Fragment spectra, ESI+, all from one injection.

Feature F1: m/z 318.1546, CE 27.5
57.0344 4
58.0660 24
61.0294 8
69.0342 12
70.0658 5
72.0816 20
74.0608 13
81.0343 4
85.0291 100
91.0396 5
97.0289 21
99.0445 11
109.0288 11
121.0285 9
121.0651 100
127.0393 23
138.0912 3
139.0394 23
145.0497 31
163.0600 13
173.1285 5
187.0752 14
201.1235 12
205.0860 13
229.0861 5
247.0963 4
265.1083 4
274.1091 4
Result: The ion is C14H24NO7+. Likely class: Organooxygen compounds. Estimated probability 1.00.
Annotated peaks: 61.0294 C2H5O2+; 69.0342 C4H5O+; 85.0291 C4H5O2+; 91.0396 C3H7O3+; 97.0289 C5H5O2+; 99.0445 C5H7O2+; 109.0288 C6H5O2+; 121.0285 C7H5O2+; 121.0651 C8H9O+; 127.0393 C6H7O3+; 139.0394 C7H7O3+; 145.0497 C6H9O4+; 163.0600 C6H11O5+; 187.0752 C12H11O2+; 205.0860 C12H13O3+; 229.0861 C14H13O3+

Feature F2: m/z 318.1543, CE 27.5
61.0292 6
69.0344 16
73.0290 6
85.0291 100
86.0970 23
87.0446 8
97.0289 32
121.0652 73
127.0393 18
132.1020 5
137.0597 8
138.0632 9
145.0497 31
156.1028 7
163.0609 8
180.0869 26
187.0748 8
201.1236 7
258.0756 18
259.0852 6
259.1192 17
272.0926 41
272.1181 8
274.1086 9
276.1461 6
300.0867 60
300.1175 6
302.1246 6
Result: The ion is C14H24NO7+. Estimated probability 1.00.
Annotated peaks: 61.0292 C2H5O2+; 69.0344 C4H5O+; 73.0290 C3H5O2+; 85.0291 C4H5O2+; 87.0446 C4H7O2+; 97.0289 C5H5O2+; 121.0652 C8H9O+; 127.0393 C6H7O3+; 137.0597 C8H9O2+; 145.0497 C6H9O4+; 156.1028 C8H14NO2+; 163.0609 C6H11O5+; 180.0869 C6H14NO5+; 187.0748 C12H11O2+; 302.1246 C13H20NO7+

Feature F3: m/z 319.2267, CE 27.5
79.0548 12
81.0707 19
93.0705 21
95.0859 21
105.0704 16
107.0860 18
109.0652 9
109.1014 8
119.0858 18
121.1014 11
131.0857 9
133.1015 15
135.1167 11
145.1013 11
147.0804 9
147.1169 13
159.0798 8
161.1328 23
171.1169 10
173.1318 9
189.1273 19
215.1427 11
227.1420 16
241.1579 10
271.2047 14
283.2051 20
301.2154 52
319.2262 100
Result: The ion is C20H31O3+. Estimated probability 1.00.
Annotated peaks: 79.0548 C6H7+; 81.0707 C6H9+; 93.0705 C7H9+; 95.0859 C7H11+; 105.0704 C8H9+; 107.0860 C8H11+; 109.0652 C7H9O+; 109.1014 C8H13+; 119.0858 C9H11+; 121.1014 C9H13+; 131.0857 C10H11+; 133.1015 C10H13+; 135.1167 C10H15+; 145.1013 C11H13+; 147.0804 C10H11O+; 147.1169 C11H15+; 159.0798 C11H11O+; 161.1328 C12H17+; 171.1169 C13H15+; 173.1318 C13H17+; 189.1273 C13H17O+; 215.1427 C15H19O+; 241.1579 C17H21O+; 283.2051 C20H27O+; 301.2154 C20H29O2+; 319.2262 C20H31O3+ precursor

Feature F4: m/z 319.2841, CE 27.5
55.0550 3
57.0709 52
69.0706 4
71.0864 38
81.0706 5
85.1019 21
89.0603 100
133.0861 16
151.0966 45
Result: Level 2: Triethylene Glycol Monododecyl Ether | C18H38O4 | [M+H]+ | CCCCCCCCCCCCOCCOCCOCCO Chain isomers are possible.
Annotated peaks: 57.0709 C4H9+; 71.0864 C5H11+; 85.1019 C6H13+; 151.0966 C6H15O4+

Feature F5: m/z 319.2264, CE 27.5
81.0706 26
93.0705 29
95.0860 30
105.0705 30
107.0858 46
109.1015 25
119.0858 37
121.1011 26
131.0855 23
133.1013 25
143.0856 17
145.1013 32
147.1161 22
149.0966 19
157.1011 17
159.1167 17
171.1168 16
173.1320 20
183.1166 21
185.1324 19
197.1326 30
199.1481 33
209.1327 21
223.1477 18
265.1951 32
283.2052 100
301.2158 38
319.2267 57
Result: The ion is C20H31O3+. Estimated probability 1.00.
Annotated peaks: 81.0706 C6H9+; 93.0705 C7H9+; 95.0860 C7H11+; 105.0705 C8H9+; 107.0858 C8H11+; 109.1015 C8H13+; 119.0858 C9H11+; 121.1011 C9H13+; 131.0855 C10H11+; 133.1013 C10H13+; 143.0856 C11H11+; 145.1013 C11H13+; 147.1161 C11H15+; 149.0966 C10H13O+; 157.1011 C12H13+; 159.1167 C12H15+; 171.1168 C13H15+; 173.1320 C13H17+; 185.1324 C14H17+; 199.1481 C15H19+; 223.1477 C17H19+; 265.1951 C20H25+; 283.2052 C20H27O+; 301.2158 C20H29O2+; 319.2267 C20H31O3+ precursor

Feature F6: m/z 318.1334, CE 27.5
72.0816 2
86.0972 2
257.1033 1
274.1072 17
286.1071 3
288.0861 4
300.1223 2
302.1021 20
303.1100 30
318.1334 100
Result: C17H20NO5+; most likely C17H19NO5 as [M+H]+. No structure assigned. Estimated probability 0.75.
Annotated peaks: 72.0816 C4H10N+; 86.0972 C5H12N+; 274.1072 C15H16NO4+; 286.1071 C16H16NO4+; 288.0861 C15H14NO5+; 300.1223 C17H18NO4+; 302.1021 C16H16NO5+; 303.1100 C16H17NO5+•; 318.1334 C17H20NO5+ precursor

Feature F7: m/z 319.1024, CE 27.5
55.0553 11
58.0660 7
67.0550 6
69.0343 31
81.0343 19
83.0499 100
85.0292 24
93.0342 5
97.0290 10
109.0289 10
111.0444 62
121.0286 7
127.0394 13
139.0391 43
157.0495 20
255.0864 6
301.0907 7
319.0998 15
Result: The ion is C13H19O9+. Estimated probability 0.99.
Annotated peaks: 55.0553 C4H7+; 67.0550 C5H7+; 69.0343 C4H5O+; 81.0343 C5H5O+; 83.0499 C5H7O+; 85.0292 C4H5O2+; 93.0342 C6H5O+; 97.0290 C5H5O2+; 109.0289 C6H5O2+; 111.0444 C6H7O2+; 121.0286 C7H5O2+; 127.0394 C6H7O3+; 139.0391 C7H7O3+; 157.0495 C7H9O4+; 255.0864 C12H15O6+; 319.0998 C13H19O9+ precursor

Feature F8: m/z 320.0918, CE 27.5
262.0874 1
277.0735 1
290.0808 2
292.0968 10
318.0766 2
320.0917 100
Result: Putatively Coptisine (C19H14NO4, [M]+): c1c2c(cc3c1OCO3)-c1cc3ccc4c(c3c[n+]1CC2)OCO4.
Annotated peaks: 262.0874 C17H12NO2+; 277.0735 C17H11NO3+•; 290.0808 C18H12NO3+; 292.0968 C18H14NO3+; 320.0917 C19H14NO4+ precursor

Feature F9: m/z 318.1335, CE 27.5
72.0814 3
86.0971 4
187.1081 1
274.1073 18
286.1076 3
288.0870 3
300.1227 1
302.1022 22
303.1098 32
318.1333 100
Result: C17H20NO5+; most likely C17H19NO5 as [M+H]+. No structure assigned. Estimated probability 0.75.
Annotated peaks: 72.0814 C4H10N+; 86.0971 C5H12N+; 274.1073 C15H16NO4+; 286.1076 C16H16NO4+; 288.0870 C15H14NO5+; 302.1022 C16H16NO5+; 303.1098 C16H17NO5+•; 318.1333 C17H20NO5+ precursor

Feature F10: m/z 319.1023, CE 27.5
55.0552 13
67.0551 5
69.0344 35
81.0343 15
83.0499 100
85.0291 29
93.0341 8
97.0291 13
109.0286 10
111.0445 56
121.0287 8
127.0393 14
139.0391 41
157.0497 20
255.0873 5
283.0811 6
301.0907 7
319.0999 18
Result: The ion is C13H19O9+. Estimated probability 0.99.
Annotated peaks: 55.0552 C4H7+; 67.0551 C5H7+; 69.0344 C4H5O+; 81.0343 C5H5O+; 83.0499 C5H7O+; 85.0291 C4H5O2+; 93.0341 C6H5O+; 97.0291 C5H5O2+; 109.0286 C6H5O2+; 111.0445 C6H7O2+; 121.0287 C7H5O2+; 127.0393 C6H7O3+; 139.0391 C7H7O3+; 157.0497 C7H9O4+; 255.0873 C12H15O6+; 283.0811 C13H15O7+; 319.0999 C13H19O9+ precursor

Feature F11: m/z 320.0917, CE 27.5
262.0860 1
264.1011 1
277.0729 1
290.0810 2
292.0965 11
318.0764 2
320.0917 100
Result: Level 2: Coptisine | C19H14NO4 | [M]+ | c1c2c(cc3c1OCO3)-c1cc3ccc4c(c3c[n+]1CC2)OCO4 Isomers are not excluded.
Annotated peaks: 262.0860 C17H12NO2+; 264.1011 C17H14NO2+; 277.0729 C17H11NO3+•; 290.0810 C18H12NO3+; 292.0965 C18H14NO3+; 320.0917 C19H14NO4+ precursor

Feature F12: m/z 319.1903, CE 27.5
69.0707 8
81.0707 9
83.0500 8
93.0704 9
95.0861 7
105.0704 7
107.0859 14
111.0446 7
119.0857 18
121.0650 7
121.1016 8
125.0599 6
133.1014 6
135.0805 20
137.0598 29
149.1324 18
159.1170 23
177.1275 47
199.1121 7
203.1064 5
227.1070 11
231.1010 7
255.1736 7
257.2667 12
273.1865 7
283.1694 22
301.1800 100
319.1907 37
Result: The ion is C19H27O4+. Estimated probability 0.99.
Annotated peaks: 69.0707 C5H9+; 81.0707 C6H9+; 83.0500 C5H7O+; 93.0704 C7H9+; 95.0861 C7H11+; 105.0704 C8H9+; 107.0859 C8H11+; 111.0446 C6H7O2+; 119.0857 C9H11+; 121.0650 C8H9O+; 121.1016 C9H13+; 125.0599 C7H9O2+; 133.1014 C10H13+; 135.0805 C9H11O+; 137.0598 C8H9O2+; 149.1324 C11H17+; 159.1170 C12H15+; 177.1275 C12H17O+; 199.1121 C14H15O+; 203.1064 C13H15O2+; 231.1010 C14H15O3+; 255.1736 C18H23O+; 283.1694 C19H23O2+; 301.1800 C19H25O3+; 319.1907 C19H27O4+ precursor

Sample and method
Organism listed for the study: Coptis chinensis
Acquired on: Q Exactive
Project: Reference metabolome of Coptis chinensis, several tissues, redundant spectra removed
